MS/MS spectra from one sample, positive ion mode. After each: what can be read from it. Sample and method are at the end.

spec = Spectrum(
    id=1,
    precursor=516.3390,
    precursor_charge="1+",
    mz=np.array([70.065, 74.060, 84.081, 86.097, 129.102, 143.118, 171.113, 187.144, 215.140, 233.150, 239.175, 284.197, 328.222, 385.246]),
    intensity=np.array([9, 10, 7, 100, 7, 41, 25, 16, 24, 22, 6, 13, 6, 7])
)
C24H46N5O7+; most likely C24H45N5O7 as [M+H]+. No structure assigned. Likely class: Carboxylic acids and derivatives. Elutes at 3.5 min.
Peak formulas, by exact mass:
70.065 C4H8N+
74.060 C3H8NO+
84.081 C5H10N+
86.097 C5H12N+
129.102 C6H13N2O+
143.118 C7H15N2O+
171.113 C8H15N2O2+
187.144 C9H19N2O2+
215.140 C10H19N2O3+
233.150 C10H21N2O4+
239.175 C13H23N2O2+
284.197 C14H26N3O3+
328.222 C16H30N3O4+ (C8H16N2O3 lost)

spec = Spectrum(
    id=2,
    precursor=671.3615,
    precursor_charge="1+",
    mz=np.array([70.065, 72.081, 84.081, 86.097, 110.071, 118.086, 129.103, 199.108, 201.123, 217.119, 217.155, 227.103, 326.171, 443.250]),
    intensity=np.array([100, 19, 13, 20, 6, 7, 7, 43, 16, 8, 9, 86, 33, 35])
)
C30H51N6O11+; most likely C30H50N6O11 as [M+H]+. No structure assigned. Likely class: Polypeptides. Elutes at 3.1 min.
Peak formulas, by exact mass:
70.065 C4H8N+
72.081 C4H10N+
84.081 C5H10N+
86.097 C5H12N+
110.071 C5H8N3+
118.086 C5H12NO2+
129.103 C6H13N2O+
199.108 C9H15N2O3+
201.123 C9H17N2O3+
217.155 C10H21N2O3+
227.103 C10H15N2O4+
326.171 C15H24N3O5+

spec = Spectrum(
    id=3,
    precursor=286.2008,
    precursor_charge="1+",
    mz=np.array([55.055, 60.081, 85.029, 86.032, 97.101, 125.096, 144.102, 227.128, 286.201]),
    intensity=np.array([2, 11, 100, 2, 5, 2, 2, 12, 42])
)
Ion formula C15H28NO4+; adduct and structure open. Likely class: Fatty Acyls. Elutes at 3.4 min.
Peak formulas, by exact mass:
60.081 C3H10N+
85.029 C4H5O2+
97.101 C7H13+ (C8H15NO4 lost)
227.128 C12H19O4+ (C3H9N lost)
286.201 C15H28NO4+ precursor

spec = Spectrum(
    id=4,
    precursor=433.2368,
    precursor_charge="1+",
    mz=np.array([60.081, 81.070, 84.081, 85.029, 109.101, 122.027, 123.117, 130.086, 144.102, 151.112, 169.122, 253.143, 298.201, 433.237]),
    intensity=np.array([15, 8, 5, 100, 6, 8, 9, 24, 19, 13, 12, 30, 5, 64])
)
C20H37N2O6S+; most likely C20H36N2O6S as [M+H]+. No structure assigned. Elutes at 3.0 min.
Candidates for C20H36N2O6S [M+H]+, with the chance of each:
CCCCCC=CC(CC(=O)OC(CC(=O)[O-])C[N+](C)(C)C)SCC(N)C(=O)O (in silico) 0.14
CCCCCC=CC(CC(=O)OC(CCC(=O)[O-])[N+](C)(C)C)SCC(N)C(=O)O (in silico) 0.03
not listed 0.83
Peak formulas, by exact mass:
60.081 C3H10N+
81.070 C6H9+
84.081 C5H10N+
85.029 C4H5O2+
109.101 C8H13+
122.027 C3H8NO2S+
123.117 C9H15+
130.086 C6H12NO2+
144.102 C7H14NO2+
151.112 C10H15O+
169.122 C10H17O2+
253.143 C14H21O4+ (C6H16N2O2S lost)
298.201 C16H28NO4+ (C4H9NO2S lost)
433.237 C20H37N2O6S+ precursor

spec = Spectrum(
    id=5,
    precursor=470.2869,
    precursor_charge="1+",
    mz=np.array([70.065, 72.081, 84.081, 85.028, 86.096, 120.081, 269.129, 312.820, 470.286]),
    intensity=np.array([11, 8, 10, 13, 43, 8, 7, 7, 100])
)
Ion formula C26H41NNaO5+; adduct and structure open. This ion alone may not settle the call. Elutes at 4.1 min.
Peak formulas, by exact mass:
70.065 C4H8N+
72.081 C4H10N+
84.081 C5H10N+
85.028 C4H5O2+
86.096 C5H12N+
120.081 C8H10N+
470.286 C26H41NNaO5+ precursor

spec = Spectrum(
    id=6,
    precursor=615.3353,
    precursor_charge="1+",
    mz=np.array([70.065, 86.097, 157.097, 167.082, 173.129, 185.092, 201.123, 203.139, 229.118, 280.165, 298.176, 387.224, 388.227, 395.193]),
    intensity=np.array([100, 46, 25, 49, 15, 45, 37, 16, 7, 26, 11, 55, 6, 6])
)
C27H47N6O10+; most likely C27H46N6O10 as [M+H]+. No structure assigned. Likely class: Polypeptides. Elutes at 3.0 min.
Peak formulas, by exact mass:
70.065 C4H8N+
86.097 C5H12N+
157.097 C7H13N2O2+
167.082 C8H11N2O2+
173.129 C8H17N2O2+
185.092 C8H13N2O3+
201.123 C9H17N2O3+
203.139 C9H19N2O3+
229.118 C10H17N2O4+
280.165 C14H22N3O3+
298.176 C14H24N3O4+
387.224 C17H31N4O6+
395.193 C18H27N4O6+

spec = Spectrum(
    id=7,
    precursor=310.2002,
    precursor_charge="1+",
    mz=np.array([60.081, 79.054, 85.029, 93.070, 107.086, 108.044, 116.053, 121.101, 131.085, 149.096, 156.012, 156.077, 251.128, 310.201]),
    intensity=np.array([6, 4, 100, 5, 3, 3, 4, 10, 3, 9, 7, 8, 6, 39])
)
Fragments are those of a acylcarnitine. Mass fits CAR 10:3, C17H27NO4, as [M+H]+. The chain is known only by its carbons and double bonds. Elutes at 3.7 min.
Peak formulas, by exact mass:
60.081 C3H10N+
79.054 C6H7+
85.029 C4H5O2+
93.070 C7H9+
121.101 C9H13+ (C8H15NO4 lost)
149.096 C10H13O+ (C7H15NO3 lost)
251.128 C14H19O4+ (C3H9N lost)
310.201 C17H28NO4+ precursor

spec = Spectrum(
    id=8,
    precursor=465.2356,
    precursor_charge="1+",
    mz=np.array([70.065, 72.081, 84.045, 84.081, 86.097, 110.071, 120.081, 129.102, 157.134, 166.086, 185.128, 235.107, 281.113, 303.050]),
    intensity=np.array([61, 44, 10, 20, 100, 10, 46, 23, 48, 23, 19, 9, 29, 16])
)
C22H33N4O7+; most likely C22H32N4O7 as [M+H]+. No structure assigned. Likely class: Polypeptides. Elutes at 3.0 min.
Candidates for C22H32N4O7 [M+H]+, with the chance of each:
CC(C)CC(NC(=O)C(C)N)C(=O)NC(CC(=O)O)C(=O)NC(Cc1ccccc1)C(=O)O (in silico) 0.14
CCC(C)C(NC(=O)C(C)N)C(=O)NC(CC(=O)O)C(=O)NC(Cc1ccccc1)C(=O)O (in silico) 0.03
not listed 0.83
Peak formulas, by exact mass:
70.065 C4H8N+
72.081 C4H10N+
84.045 C4H6NO+
84.081 C5H10N+
86.097 C5H12N+
110.071 C5H8N3+
120.081 C8H10N+
129.102 C6H13N2O+
157.134 C8H17N2O+
166.086 C9H12NO2+
185.128 C9H17N2O2+
235.107 C12H15N2O3+
281.113 C13H17N2O5+ (C9H16N2O2 lost)

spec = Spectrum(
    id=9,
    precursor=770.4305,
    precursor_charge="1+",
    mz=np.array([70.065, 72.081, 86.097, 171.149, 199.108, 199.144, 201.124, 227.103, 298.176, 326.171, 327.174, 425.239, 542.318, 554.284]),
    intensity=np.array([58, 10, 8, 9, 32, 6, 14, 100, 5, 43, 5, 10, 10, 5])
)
C35H60N7O12+; most likely C35H59N7O12 as [M+H]+. No structure assigned. Elutes at 3.3 min.
Peak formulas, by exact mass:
70.065 C4H8N+
72.081 C4H10N+
86.097 C5H12N+
171.149 C9H19N2O+
199.108 C9H15N2O3+
199.144 C10H19N2O2+
201.124 C9H17N2O3+
227.103 C10H15N2O4+
298.176 C14H24N3O4+
326.171 C15H24N3O5+

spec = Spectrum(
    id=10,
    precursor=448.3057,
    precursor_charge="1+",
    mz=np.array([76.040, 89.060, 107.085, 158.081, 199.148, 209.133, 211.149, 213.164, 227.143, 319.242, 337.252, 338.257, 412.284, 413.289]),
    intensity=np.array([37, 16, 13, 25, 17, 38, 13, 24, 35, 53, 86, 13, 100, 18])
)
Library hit: glycocholic acid; C26H43NO6; [M+H-H2O]+; CC(CCC(=O)NCC(=O)O)C1CCC2C3C(O)CC4CC(O)CCC4(C)C3CC(O)C12C. Compound class: Lipids and lipid-like molecules > Steroids and steroid derivatives. Elutes at 4.1 min.
Peak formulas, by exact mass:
76.040 C2H6NO2+
107.085 C8H11+
158.081 C7H12NO3+ from *C(C)CCC(=O)NCC(=O)O
199.148 C15H19+
209.133 C16H17+
211.149 C16H19+
213.164 C16H21+
227.143 C16H19O+
319.242 C24H31+ (C2H11NO5 lost)
337.252 C24H33O+ (C2H9NO4 lost)
412.284 C26H38NO3+ (2 H2O lost)

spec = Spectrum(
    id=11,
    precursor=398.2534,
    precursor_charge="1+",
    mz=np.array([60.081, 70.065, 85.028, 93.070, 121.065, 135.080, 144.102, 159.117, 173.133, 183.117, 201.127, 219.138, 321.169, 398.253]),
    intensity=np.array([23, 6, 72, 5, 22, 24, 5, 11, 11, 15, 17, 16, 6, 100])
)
[M+H]+ of CAR 14:3;O2, C21H35NO6 (rule-based lipid annotation). Elutes at 4.0 min.
Peak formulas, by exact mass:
60.081 C3H10N+
70.065 C4H8N+
85.028 C4H5O2+
93.070 C7H9+
121.065 C8H9O+
135.080 C9H11O+
144.102 C7H14NO2+
159.117 C12H15+
173.133 C13H17+
183.117 C14H15+
201.127 C14H17O+ (C7H19NO5 lost)
219.138 C14H19O2+ (C7H17NO4 lost)
321.169 C18H25O5+ (C3H11NO lost)
398.253 C21H36NO6+ precursor

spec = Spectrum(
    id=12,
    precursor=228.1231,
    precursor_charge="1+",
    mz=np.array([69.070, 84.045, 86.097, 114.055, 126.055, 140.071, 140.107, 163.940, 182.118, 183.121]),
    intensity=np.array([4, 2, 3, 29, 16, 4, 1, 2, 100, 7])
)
C11H18NO4+; most likely C11H17NO4 as [M+H]+. No structure assigned. Likely class: Carboxylic acids and derivatives. Elutes at 3.2 min.
Candidates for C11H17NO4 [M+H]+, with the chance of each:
2-(2,6-dioxopiperidin-1-yl)-4-methylpentanoic acid, CC(C)CC(C(=O)O)N1C(=O)CCCC1=O 0.15
2-(2,6-dioxopiperidin-1-yl)-3-methylpentanoic acid, CCC(C)C(C(=O)O)N1C(=O)CCCC1=O 0.14
2-(2,6-dioxopiperidin-1-yl)hexanoic acid, CCCCC(C(=O)O)N1C(=O)CCCC1=O 0.08
not listed 0.63
Peak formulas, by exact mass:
114.055 C5H8NO2+ (C6H10O2 lost)
126.055 C6H8NO2+ (C5H10O2 lost)
182.118 C10H16NO2+ (CH2O2 lost)

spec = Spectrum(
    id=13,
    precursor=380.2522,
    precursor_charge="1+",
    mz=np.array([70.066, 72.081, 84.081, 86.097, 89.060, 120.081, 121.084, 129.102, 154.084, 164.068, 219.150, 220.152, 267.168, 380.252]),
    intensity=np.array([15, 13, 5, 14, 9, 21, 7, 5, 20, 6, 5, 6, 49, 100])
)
C18H35N3NaO4+; most likely C18H35N3O4 as [M+Na]+. No structure assigned. Elutes at 3.2 min.
Peak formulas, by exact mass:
70.066 C4H8N+
72.081 C4H10N+
84.081 C5H10N+
86.097 C5H12N+
120.081 C8H10N+
129.102 C6H13N2O+
154.084 C6H13NNaO2+
164.068 C7H11NNaO2+
267.168 C12H24N2NaO3+ (C6H11NO lost)
380.252 C18H35N3NaO4+ precursor

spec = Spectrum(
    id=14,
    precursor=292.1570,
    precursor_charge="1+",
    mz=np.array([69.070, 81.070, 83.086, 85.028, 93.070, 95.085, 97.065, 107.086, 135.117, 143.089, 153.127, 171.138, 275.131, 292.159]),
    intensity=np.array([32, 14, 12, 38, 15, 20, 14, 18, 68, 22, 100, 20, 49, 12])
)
Ion formula C13H26NO4S+; adduct and structure open. Likely class: Carboxylic acids and derivatives. Elutes at 4.0 min.
Peak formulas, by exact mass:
69.070 C5H9+
81.070 C6H9+
83.086 C6H11+
85.028 C4H5O2+
93.070 C7H9+ (C6H17NO4S lost)
95.085 C7H11+ (C6H15NO4S lost)
97.065 C6H9O+ (C7H17NO3S lost)
107.086 C8H11+ (C5H15NO4S lost)
135.117 C10H15+ (C3H11NO4S lost)
143.089 C8H15S+ (C5H11NO4 lost)
153.127 C10H17O+ (C3H9NO3S lost)
171.138 C10H19O2+ (C3H7NO2S lost)
275.131 C13H23O4S+ (NH3 lost)
292.159 C13H26NO4S+ precursor

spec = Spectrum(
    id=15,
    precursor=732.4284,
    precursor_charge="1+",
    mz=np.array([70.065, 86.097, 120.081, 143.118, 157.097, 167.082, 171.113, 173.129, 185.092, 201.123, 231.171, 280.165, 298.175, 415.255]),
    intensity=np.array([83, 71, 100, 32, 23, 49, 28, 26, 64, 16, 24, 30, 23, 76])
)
C36H58N7O9+; most likely C36H57N7O9 as [M+H]+. No structure assigned. Elutes at 3.6 min.
Peak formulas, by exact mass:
70.065 C4H8N+
86.097 C5H12N+
120.081 C8H10N+
143.118 C7H15N2O+
157.097 C7H13N2O2+
167.082 C8H11N2O2+
171.113 C8H15N2O2+
173.129 C8H17N2O2+
185.092 C8H13N2O3+
201.123 C9H17N2O3+
231.171 C11H23N2O3+
280.165 C14H22N3O3+
298.175 C14H24N3O4+
415.255 C19H35N4O6+

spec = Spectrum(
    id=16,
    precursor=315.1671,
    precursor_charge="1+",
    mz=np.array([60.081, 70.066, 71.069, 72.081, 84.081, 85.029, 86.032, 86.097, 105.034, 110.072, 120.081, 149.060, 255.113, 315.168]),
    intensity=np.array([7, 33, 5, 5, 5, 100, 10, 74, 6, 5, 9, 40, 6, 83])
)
C16H24N2NaO3+; most likely C16H24N2O3 as [M+Na]+. No structure assigned. Likely class: Carboxylic acids and derivatives. This ion alone may not settle the call. Elutes at 3.4 min.
Peak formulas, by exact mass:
60.081 C3H10N+
70.066 C4H8N+
72.081 C4H10N+
84.081 C5H10N+
85.029 C4H5O2+
86.097 C5H12N+
105.034 C7H5O+
120.081 C8H10N+ (C8H14NNaO3 lost)
149.060 C9H9O2+ (C7H15N2NaO lost)
315.168 C16H24N2NaO3+ precursor

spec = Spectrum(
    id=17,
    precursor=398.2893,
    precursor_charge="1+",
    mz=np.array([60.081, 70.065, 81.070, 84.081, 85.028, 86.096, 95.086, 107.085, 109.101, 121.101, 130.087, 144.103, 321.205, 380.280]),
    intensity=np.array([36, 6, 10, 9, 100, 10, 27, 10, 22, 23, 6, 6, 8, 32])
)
[M+H]+ of CAR 15:2;O, C22H39NO5 (rule-based lipid annotation). Elutes at 4.1 min.
Peak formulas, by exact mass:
60.081 C3H10N+
70.065 C4H8N+
81.070 C6H9+
84.081 C5H10N+
85.028 C4H5O2+
86.096 C5H12N+
95.086 C7H11+
107.085 C8H11+
109.101 C8H13+
121.101 C9H13+
130.087 C6H12NO2+
144.103 C7H14NO2+
380.280 C22H38NO4+ (H2O lost)

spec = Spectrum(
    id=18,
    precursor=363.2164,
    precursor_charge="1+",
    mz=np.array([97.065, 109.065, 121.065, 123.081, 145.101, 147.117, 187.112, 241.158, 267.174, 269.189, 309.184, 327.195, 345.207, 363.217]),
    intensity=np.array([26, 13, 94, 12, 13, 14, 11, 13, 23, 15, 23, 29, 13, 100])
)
Putatively Hydrocortisone (C21H30O5, [M+H]+): CC12CCC(=O)C=C1CCC1C2C(O)CC2(C)C1CCC2(O)C(=O)CO. (Steroids and steroid derivatives). Elutes at 3.8 min.
Peak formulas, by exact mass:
97.065 C6H9O+
109.065 C7H9O+
121.065 C8H9O+
123.081 C8H11O+
145.101 C11H13+
147.117 C11H15+
187.112 C13H15O+ (C8H16O4 lost)
241.158 C17H21O+ (C4H10O4 lost)
267.174 C19H23O+ (C2H8O4 lost)
269.189 C19H25O+ (C2H6O4 lost)
309.184 C21H25O2+ (3 H2O lost)
327.195 C21H27O3+ (2 H2O lost)
345.207 C21H29O4+ (H2O lost)
363.217 C21H31O5+ precursor

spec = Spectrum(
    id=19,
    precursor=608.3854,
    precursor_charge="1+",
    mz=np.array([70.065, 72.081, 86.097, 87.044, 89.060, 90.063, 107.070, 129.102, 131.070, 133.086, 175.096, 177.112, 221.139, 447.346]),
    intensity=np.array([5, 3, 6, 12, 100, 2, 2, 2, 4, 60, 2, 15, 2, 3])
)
Ion formula C26H58NO14+; adduct and structure open. Likely class: Organooxygen compounds. Elutes at 3.1 min.
Peak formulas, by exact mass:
87.044 C4H7O2+
89.060 C4H9O2+
133.086 C6H13O3+
177.112 C8H17O4+

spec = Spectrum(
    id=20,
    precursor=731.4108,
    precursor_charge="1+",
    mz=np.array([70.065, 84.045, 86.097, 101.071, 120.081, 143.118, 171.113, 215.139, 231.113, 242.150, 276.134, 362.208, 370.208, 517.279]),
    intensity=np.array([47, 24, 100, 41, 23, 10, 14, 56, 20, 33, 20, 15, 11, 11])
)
C35H55N8O9+; most likely C35H54N8O9 as [M+H]+. No structure assigned. Likely class: Polypeptides. Elutes at 3.5 min.
Peak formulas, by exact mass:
70.065 C4H8N+
84.045 C4H6NO+
86.097 C5H12N+
101.071 C4H9N2O+
120.081 C8H10N+
143.118 C7H15N2O+
171.113 C8H15N2O2+
215.139 C10H19N2O3+
231.113 C13H15N2O2+
242.150 C11H20N3O3+
276.134 C14H18N3O3+

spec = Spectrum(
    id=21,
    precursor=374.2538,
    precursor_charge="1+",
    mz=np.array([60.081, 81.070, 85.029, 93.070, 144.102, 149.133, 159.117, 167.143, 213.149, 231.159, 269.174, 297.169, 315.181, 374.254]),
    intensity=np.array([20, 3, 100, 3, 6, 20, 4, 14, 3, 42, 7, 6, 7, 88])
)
Lipid: CAR 12:1;O2 (C19H35NO6, [M+H]+). Elutes at 3.8 min.
Peak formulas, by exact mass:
60.081 C3H10N+
85.029 C4H5O2+
144.102 C7H14NO2+
149.133 C11H17+
167.143 C11H19O+
231.159 C12H23O4+ (C7H13NO2 lost)
269.174 C15H25O4+ (C4H11NO2 lost)
297.169 C16H25O5+ (C3H11NO lost)
315.181 C16H27O6+ (C3H9N lost)
374.254 C19H36NO6+ precursor

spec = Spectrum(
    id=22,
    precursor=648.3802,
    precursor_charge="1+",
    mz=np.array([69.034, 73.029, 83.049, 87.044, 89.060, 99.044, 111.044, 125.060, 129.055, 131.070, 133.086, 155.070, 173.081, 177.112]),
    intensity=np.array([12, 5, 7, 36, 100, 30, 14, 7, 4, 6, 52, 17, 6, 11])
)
C28H58NO15+; most likely C28H54O15 as [M+NH4]+. No structure assigned. Elutes at 3.0 min.
Candidates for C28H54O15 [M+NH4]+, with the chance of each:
OCCOCCOCCOCCOCCOCCOC1COC2C(OCCOCCOCCOCCOCCO)COC12 (in silico) 0.14
not listed 0.86
Peak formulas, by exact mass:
69.034 C4H5O+
73.029 C3H5O2+
83.049 C5H7O+
87.044 C4H7O2+
89.060 C4H9O2+
99.044 C5H7O2+
111.044 C6H7O2+
125.060 C7H9O2+
129.055 C6H9O3+
131.070 C6H11O3+
133.086 C6H13O3+
155.070 C8H11O3+
173.081 C8H13O4+
177.112 C8H17O4+

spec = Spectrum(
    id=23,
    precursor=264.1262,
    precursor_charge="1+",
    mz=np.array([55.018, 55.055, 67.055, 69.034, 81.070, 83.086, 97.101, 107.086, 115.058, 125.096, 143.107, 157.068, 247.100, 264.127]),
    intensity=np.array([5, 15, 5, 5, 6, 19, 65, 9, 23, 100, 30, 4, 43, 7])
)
Ion formula C11H22NO4S+; adduct and structure open. Likely class: Carboxylic acids and derivatives. Elutes at 3.0 min.
Peak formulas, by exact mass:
55.018 C3H3O+
55.055 C4H7+
67.055 C5H7+ (C6H15NO4S lost)
69.034 C4H5O+ (C7H17NO3S lost)
81.070 C6H9+ (C5H13NO4S lost)
83.086 C6H11+ (C5H11NO4S lost)
97.101 C7H13+ (C4H9NO4S lost)
107.086 C8H11+ (C3H11NO4S lost)
115.058 C6H11S+ (C5H11NO4 lost)
125.096 C8H13O+ (C3H9NO3S lost)
143.107 C8H15O2+ (C3H7NO2S lost)
157.068 C8H13OS+ (C3H9NO3 lost)
247.100 C11H19O4S+ (NH3 lost)
264.127 C11H22NO4S+ precursor

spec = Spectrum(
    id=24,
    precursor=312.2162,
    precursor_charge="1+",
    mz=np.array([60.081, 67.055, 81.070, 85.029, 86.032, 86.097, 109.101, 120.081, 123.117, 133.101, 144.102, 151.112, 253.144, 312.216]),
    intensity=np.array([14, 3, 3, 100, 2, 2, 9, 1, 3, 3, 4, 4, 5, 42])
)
Lipid: CAR 10:2 (C17H29NO4, [M+H]+). Elutes at 3.0 min.
Peak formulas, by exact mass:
60.081 C3H10N+
85.029 C4H5O2+
109.101 C8H13+
253.144 C14H21O4+ (C3H9N lost)
312.216 C17H30NO4+ precursor

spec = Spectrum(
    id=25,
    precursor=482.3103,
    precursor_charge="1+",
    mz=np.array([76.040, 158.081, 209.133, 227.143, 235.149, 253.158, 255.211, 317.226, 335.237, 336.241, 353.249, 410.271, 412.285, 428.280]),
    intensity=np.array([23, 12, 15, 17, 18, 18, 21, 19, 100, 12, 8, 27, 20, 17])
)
C26H44NO7+; most likely C26H43NO7 as [M+H]+. No structure assigned. Likely class: Steroids and steroid derivatives. Elutes at 4.1 min.
Candidates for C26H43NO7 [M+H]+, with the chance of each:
CC(CCC(=O)NCC(=O)O)C1CCC2C3C(O)CC4C(O)C(O)CCC4(C)C3CC(O)C12C 0.06
CC(CCC(=O)NCC(=O)O)C1CCC2C3C(O)C(O)C4CC(O)CCC4(C)C3CC(O)C12C (in silico) 0.05
CC(CCC(=O)NCC(=O)O)C1CCC2C3C(O)CC4CC(O)CC(O)C4(C)C3CC(O)C12C (in silico) 0.03
not listed 0.86
Peak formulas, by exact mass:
76.040 C2H6NO2+
158.081 C7H12NO3+
209.133 C16H17+
227.143 C16H19O+
235.149 C18H19+
253.158 C18H21O+
255.211 C19H27+
317.226 C24H29+ (C2H15NO7 lost)
335.237 C24H31O+ (C2H13NO6 lost)
353.249 C24H33O2+ (C2H11NO5 lost)
428.280 C26H38NO4+ (3 H2O lost)

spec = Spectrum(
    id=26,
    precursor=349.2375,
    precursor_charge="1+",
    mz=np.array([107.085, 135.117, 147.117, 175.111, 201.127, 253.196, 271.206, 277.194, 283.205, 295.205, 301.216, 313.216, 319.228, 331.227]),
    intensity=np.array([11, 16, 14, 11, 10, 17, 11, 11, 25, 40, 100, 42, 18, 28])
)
Ion formula C21H33O4+; adduct and structure open. Elutes at 3.8 min.
Peak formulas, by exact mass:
107.085 C8H11+
135.117 C10H15+
147.117 C11H15+
175.111 C12H15O+ (C9H18O3 lost)
201.127 C14H17O+ (C7H16O3 lost)
271.206 C19H27O+ (C2H6O3 lost)
277.194 C21H25+ (H8O4 lost)
283.205 C20H27O+ (CH6O3 lost)
295.205 C21H27O+ (3 H2O lost)
301.216 C20H29O2+ (CH4O2 lost)
313.216 C21H29O2+ (2 H2O lost)
319.228 C20H31O3+ (CH2O lost)
331.227 C21H31O3+ (H2O lost)

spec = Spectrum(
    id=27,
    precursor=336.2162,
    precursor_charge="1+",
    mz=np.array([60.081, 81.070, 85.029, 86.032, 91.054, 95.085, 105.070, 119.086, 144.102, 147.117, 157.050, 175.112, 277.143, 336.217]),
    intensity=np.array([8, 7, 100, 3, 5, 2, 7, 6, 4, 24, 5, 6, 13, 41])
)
Ion formula C19H30NO4+; adduct and structure open. Likely class: Fatty Acyls. Elutes at 4.0 min.
Peak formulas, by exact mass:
60.081 C3H10N+
81.070 C6H9+
85.029 C4H5O2+
91.054 C7H7+
105.070 C8H9+
119.086 C9H11+
147.117 C11H15+ (C8H15NO4 lost)
157.050 C7H9O4+ (C12H21N lost)
175.112 C12H15O+ (C7H15NO3 lost)
277.143 C16H21O4+ (C3H9N lost)
336.217 C19H30NO4+ precursor

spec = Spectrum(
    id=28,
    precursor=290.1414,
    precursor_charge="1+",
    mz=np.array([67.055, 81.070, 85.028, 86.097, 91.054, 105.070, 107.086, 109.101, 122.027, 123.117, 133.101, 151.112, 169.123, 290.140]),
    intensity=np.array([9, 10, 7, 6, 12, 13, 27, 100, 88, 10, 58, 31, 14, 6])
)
C13H24NO4S+; most likely C13H23NO4S as [M+H]+. No structure assigned. Likely class: Carboxylic acids and derivatives. Elutes at 3.5 min.
Peak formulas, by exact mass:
67.055 C5H7+
81.070 C6H9+
85.028 C4H5O2+
86.097 C5H12N+
91.054 C7H7+ (C6H17NO4S lost)
105.070 C8H9+ (C5H15NO4S lost)
107.086 C8H11+ (C5H13NO4S lost)
109.101 C8H13+ (C5H11NO4S lost)
122.027 C3H8NO2S+ (C10H16O2 lost)
123.117 C9H15+ (C4H9NO4S lost)
133.101 C10H13+ (C3H11NO4S lost)
151.112 C10H15O+ (C3H9NO3S lost)
169.123 C10H17O2+ (C3H7NO2S lost)
290.140 C13H24NO4S+ precursor

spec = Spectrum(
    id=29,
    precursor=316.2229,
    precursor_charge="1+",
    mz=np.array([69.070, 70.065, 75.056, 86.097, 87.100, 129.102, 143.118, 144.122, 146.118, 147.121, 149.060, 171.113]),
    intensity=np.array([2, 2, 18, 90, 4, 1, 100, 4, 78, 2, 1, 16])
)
C15H30N3O4+; most likely C15H29N3O4 as [M+H]+. No structure assigned. Elutes at 3.2 min.
Peak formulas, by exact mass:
75.056 C2H7N2O+
86.097 C5H12N+
143.118 C7H15N2O+ (C8H15NO3 lost)
146.118 C7H16NO2+ (C8H14N2O2 lost)
171.113 C8H15N2O2+ (C7H15NO2 lost)

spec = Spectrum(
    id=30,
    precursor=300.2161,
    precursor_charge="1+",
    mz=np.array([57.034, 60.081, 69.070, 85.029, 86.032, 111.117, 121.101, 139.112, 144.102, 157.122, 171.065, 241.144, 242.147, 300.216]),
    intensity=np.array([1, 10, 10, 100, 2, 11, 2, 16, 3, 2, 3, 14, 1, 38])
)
[M+H]+ of CAR 9:1, C16H29NO4 (rule-based lipid annotation). Elutes at 3.7 min.
Peak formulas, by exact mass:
60.081 C3H10N+
69.070 C5H9+
85.029 C4H5O2+
111.117 C8H15+ (C8H15NO4 lost)
139.112 C9H15O+ (C7H15NO3 lost)
241.144 C13H21O4+ (C3H9N lost)
300.216 C16H30NO4+ precursor

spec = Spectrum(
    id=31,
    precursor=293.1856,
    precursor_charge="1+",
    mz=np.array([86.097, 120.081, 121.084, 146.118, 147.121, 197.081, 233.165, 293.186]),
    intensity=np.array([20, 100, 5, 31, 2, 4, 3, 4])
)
C16H25N2O3+; most likely C16H24N2O3 as [M+H]+. No structure assigned. Likely class: Carboxylic acids and derivatives. Elutes at 3.3 min.
Candidates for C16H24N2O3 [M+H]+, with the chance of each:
COC(=O)C(CC(C)C)NC(=O)C(N)Cc1ccccc1 0.46
COC(=O)C(Cc1ccccc1)NC(=O)C(N)CC(C)C 0.07
CCC(C)C(NC(=O)C(N)Cc1ccccc1)C(=O)OC (in silico) 0.03
not listed 0.44
Peak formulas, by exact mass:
86.097 C5H12N+
120.081 C8H10N+ (C8H15NO3 lost)
146.118 C7H16NO2+ (C9H9NO lost)
293.186 C16H25N2O3+ precursor

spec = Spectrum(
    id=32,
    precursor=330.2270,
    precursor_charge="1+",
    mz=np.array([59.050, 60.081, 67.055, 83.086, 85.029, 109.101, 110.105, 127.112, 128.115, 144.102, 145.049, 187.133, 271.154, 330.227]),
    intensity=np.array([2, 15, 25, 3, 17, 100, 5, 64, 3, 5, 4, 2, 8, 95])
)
C17H32NO5+; most likely C17H31NO5 as [M+H]+. No structure assigned. Elutes at 3.5 min.
Peak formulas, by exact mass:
60.081 C3H10N+
67.055 C5H7+
85.029 C4H5O2+
109.101 C8H13+
127.112 C8H15O+
144.102 C7H14NO2+ (C10H18O3 lost)
271.154 C14H23O5+ (C3H9N lost)
330.227 C17H32NO5+ precursor

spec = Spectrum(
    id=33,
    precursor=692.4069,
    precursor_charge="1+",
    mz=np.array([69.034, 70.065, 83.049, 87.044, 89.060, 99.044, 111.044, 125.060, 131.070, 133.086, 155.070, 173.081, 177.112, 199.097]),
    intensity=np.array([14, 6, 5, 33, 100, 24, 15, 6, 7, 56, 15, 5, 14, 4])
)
C30H62NO16+; most likely C30H58O16 as [M+NH4]+. No structure assigned. Elutes at 3.1 min.
Peak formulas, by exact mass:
69.034 C4H5O+
83.049 C5H7O+
87.044 C4H7O2+
89.060 C4H9O2+
99.044 C5H7O2+
111.044 C6H7O2+
125.060 C7H9O2+
131.070 C6H11O3+
133.086 C6H13O3+
155.070 C8H11O3+
173.081 C8H13O4+
177.112 C8H17O4+

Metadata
Source: Homo sapiens
Instrument: Q Exactive
Preparation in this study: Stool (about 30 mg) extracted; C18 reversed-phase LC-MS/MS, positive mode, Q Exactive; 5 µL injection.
Sample metadata: method: C18 reversed-phase, positive mode, Q Exactive; clinical group: inflammatory bowel disease; material: feces
Project: SEED - Hyperbaric
